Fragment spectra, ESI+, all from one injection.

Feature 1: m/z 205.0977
70.066 3
84.082 9
86.097 3
87.045 11
118.066 3 C8H8N+ loss of C3H5NO2
132.081 2 C9H10N+ loss of C2H3NO2
144.081 5 C10H10N+ loss of CH3NO2
146.060 39 C9H8NO+ loss of C2H5NO
149.024 4
158.113 4
159.092 5 C10H11N2+ loss of CH2O2
159.115 4
170.060 2 C11H8NO+ loss of H2O + NH3
173.113 2
183.085 3
188.071 100 C11H10NO2+ loss of NH3
189.075 3
Interpretation: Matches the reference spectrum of Tryptophan. Formula C11H12N2O2, ion [M+H]+, structure NC(Cc1c[nH]c2ccccc12)C(=O)O. The spectrum does not separate it from O=C(O)CNCc1c[nH]c2ccccc12. Class: Indoles and derivatives. Retention 8.1 min.

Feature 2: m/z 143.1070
54.035 13
55.019 6 C3H3O+ loss of C5H12O
55.055 85 C4H7+ loss of C4H8O2
57.035 7 C3H5O+ loss of C5H10O
57.071 13 C4H9+ loss of C4H6O2
59.050 14 C3H7O+ loss of C5H8O
62.930 11
67.055 9 C5H7+ loss of C3H8O2
69.034 11 C4H5O+ loss of C4H10O
69.071 75 C5H9+ loss of C3H6O2
71.050 22 C4H7O+ loss of C4H8O
73.066 8 C4H9O+ loss of C4H6O
79.055 19 C6H7+ loss of C2H8O2
80.940 41
81.071 16 C6H9+ loss of C2H6O2
83.050 29 C5H7O+ loss of C3H8O
83.086 75 C6H11+ loss of C2H4O2
84.045 12
84.960 80
85.029 9 C4H5O2+ loss of C4H10
85.066 19 C5H9O+ loss of C3H6O
97.041 10
97.065 100 C6H9O+ loss of C2H6O
97.102 90 C7H13+ loss of CH2O2
98.951 23
101.060 7 C5H9O2+ loss of C3H6
102.056 5
102.971 7
107.086 22 C8H11+ loss of 2 H2O
115.076 8 C6H11O2+ loss of C2H4
120.024 17
125.024 5
125.060 40
125.071 23
125.097 41 C8H13O+ loss of H2O
143.107 25 C8H15O2+ precursor
Interpretation: Likely formula C8H14O2 ([M+H]+, ion C8H15O2+). Retention 8.2 min.

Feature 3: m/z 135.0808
53.040 3
54.948 3
55.935 17
59.050 11 C3H7O+ loss of C6H4
70.943 3
72.938 11
72.958 8
73.029 7
73.066 54
73.946 3
77.039 6 C6H5+ loss of C3H6O
78.998 4
79.055 17 C6H7+ loss of C3H4O
88.953 14
89.060 9
89.941 4
90.948 9
91.055 6 C7H7+ loss of C2H4O
93.071 6 C7H9+ loss of C2H2O
95.050 38 C6H7O+ loss of C3H4
97.008 13
98.976 6
105.045 13
105.071 2
106.992 2
107.050 100 C7H7O+ loss of C2H4
107.086 23 C8H11+ loss of CO
107.951 5
108.053 2
116.948 7
117.071 3
117.092 3
117.946 2
125.003 2
125.962 3
135.081 32 C9H11O+ precursor
Interpretation: The ion is C9H11O+. Retention 8.2 min.

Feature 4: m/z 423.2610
70.066 100 C4H8N+
72.082 5 C4H10N+
84.045 3
84.082 10 C5H10N+
86.097 26 C5H12N+
98.061 8 C5H8NO+
110.072 5 C5H8N3+
116.071 16 C5H10NO2+
126.055 14 C6H8NO2+
129.103 2
130.087 3
156.077 3
183.150 47 C10H19N2O+
195.114 8 C10H15N2O2+
211.145 26 C11H19N2O2+
213.124 59 C10H17N2O3+
214.127 2
235.144 2
310.177 33 C15H24N3O4+ loss of C6H11NO
Interpretation: Likely formula C21H34N4O5 ([M+H]+, ion C21H35N4O5+). Class: Polypeptides. Retention 8.3 min.
Candidates for C21H34N4O5 [M+H]+, with the chance of each: 0.12 CC(C)CC(N)C(=O)N1CCCC1C(=O)N1CCCC1C(=O)N1CCCC1C(=O)O (in silico) | 0.09 CCC(C)C(N)C(=O)N1CCCC1C(=O)N1CCCC1C(=O)N1CCCC1C(=O)O (in silico) | 0.79 not listed

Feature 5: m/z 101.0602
53.040 2
55.019 2
55.055 98 C4H7+ loss of CH2O2
59.050 32 C3H7O+ loss of C2H2O
64.928 2
83.050 100 C5H7O+ loss of H2O
101.060 38 C5H9O2+ precursor
Interpretation: Likely formula C5H8O2 ([M+H]+, ion C5H9O2+). Class: Lactones. Retention 8.3 min.
Candidates for C5H8O2 [M+H]+, with the chance of each: 0.24 5-valerolactone, O=C1CCCCO1 | 0.09 pent-2-enoic acid, CCC=CC(=O)O | 0.05 4-ethyloxetan-2-one, CCC1CC(=O)O1 | 0.62 not listed

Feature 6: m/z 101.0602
55.055 99 C4H7+ loss of CH2O2
59.050 33 C3H7O+ loss of C2H2O
83.050 100 C5H7O+ loss of H2O
101.060 37 C5H9O2+ precursor
Interpretation: Likely formula C5H8O2 ([M+H]+, ion C5H9O2+). Class: Lactones. Retention 8.5 min.
Candidates for C5H8O2 [M+H]+, with the chance of each: 0.48 5-valerolactone, O=C1CCCCO1 | 0.09 pent-2-enoic acid, CCC=CC(=O)O | 0.05 4-ethyloxetan-2-one, CCC1CC(=O)O1 | 0.38 not listed

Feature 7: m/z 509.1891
70.066 30 C4H8N+
72.082 7 C4H10N+
74.061 2
84.045 8 C4H6NO+
84.082 22 C5H10N+
86.061 2
86.097 9 C5H12N+
88.040 3
98.097 7 C6H12N+
100.076 3
102.056 3
110.072 7 C5H8N3+
112.113 4 C7H14N+
114.067 3
116.071 34 C5H10NO2+
120.081 4
126.055 14 C6H8NO2+
129.103 3
129.139 10 C7H17N2+
130.087 4 C6H12NO2+
136.076 100 C8H10NO+
138.055 4
155.118 6 C8H15N2O+
156.077 4 C6H10N3O2+
169.134 5 C9H17N2O+
184.074 3
185.056 6 C7H9N2O4+
201.070 3
203.067 7 C7H11N2O5+
213.124 3
214.192 5
229.203 11
231.062 8 C8H11N2O6+
279.134 4 C14H19N2O4+
364.118 4
435.193 5
Interpretation: Likely formula C22H28N4O10 ([M+H]+, ion C22H29N4O10+). Retention 8.6 min.
Candidates for C22H28N4O10 [M+H]+, with the chance of each: 0.22 NC(CC(=O)O)C(=O)NC(CC(=O)O)C(=O)NC(Cc1ccc(O)cc1)C(=O)N1CCCC1C(=O)O (in silico) | 0.78 not listed

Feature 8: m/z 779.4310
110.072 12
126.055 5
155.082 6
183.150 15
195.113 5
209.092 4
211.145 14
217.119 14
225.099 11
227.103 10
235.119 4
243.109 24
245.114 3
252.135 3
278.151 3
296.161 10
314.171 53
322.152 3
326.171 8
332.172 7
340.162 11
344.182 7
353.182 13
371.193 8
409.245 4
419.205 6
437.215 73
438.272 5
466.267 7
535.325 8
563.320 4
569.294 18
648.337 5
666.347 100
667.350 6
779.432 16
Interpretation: No confident match or formula. Retention 8.6 min.

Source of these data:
Organism or sample type: Mus musculus
Mass spectrometer: Q-Exactive
Preparation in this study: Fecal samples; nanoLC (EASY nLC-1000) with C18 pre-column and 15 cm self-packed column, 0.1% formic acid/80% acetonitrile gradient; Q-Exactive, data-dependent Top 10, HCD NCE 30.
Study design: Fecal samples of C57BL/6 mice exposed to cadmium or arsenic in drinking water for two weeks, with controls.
Sample metadata: strain: C57BL/6; material: feces; medium: drinking water; method: nanoLC Q-Exactive positive DDA; time: 2 weeks exposure
Project: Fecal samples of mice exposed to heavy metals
